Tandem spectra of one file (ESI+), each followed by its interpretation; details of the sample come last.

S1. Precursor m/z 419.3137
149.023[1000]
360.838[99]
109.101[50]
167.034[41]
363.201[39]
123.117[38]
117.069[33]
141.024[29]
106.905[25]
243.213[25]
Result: Main product ions: 167.034 C8H7O4+, 149.023 C8H5O3+, 109.101 C8H13+. The ion is C26H43O4+. Class: Benzene and substituted derivatives. Retention time: 2386 s.
Chance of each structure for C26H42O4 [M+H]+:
- 18% Diisononyl phthalate, CC(C)CCCCCCOC(=O)c1ccccc1C(=O)OCCCCCCC(C)C
- 6% CCCCC(C)COC(=O)c1ccccc1C(=O)OCCC(C)CC(C)CCCC
- 6% Dinonyl phthalate, CCCCCCCCCOC(=O)c1ccccc1C(=O)OCCCCCCCCC
- 6% Octyl decyl phthalate, CCCCCCCCCCOC(=O)c1ccccc1C(=O)OCCCCCCCC
- 3% bis(2-ethylheptyl) benzene-1,2-dicarboxylate, CCCCCC(CC)COC(=O)c1ccccc1C(=O)OCC(CC)CCCCC
- 61% other

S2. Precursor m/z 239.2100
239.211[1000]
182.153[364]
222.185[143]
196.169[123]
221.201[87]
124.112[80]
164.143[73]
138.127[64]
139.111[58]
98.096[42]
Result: Main product ions: 222.185 C14H24NO+, 196.169 C12H22NO+, 182.153 C11H20NO+. Likely formula C14H26N2O ([M+H]+, ion C14H27N2O+). Retention time: 2370 s.

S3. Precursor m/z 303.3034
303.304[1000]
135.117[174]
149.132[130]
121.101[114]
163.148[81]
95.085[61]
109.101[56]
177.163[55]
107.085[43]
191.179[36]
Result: Fragments: 149.132 C11H17+, 135.117 C10H15+. The ion is C22H39+. May be an in-source fragment. Retention time: 2390 s.

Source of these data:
Species: Homo sapiens
Mass spectrometer: LTQ Orbitrap Velos
Preparation in this study: MPLEx chloroform/methanol extraction; lipid (organic) phase analysed by LC-MS/MS on LTQ Orbitrap Velos, positive mode, HSS T3 column.
Time: 12 h
Treatment: mock infection
Method: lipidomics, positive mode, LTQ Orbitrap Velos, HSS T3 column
Material: primary human airway epithelial cells
Extract: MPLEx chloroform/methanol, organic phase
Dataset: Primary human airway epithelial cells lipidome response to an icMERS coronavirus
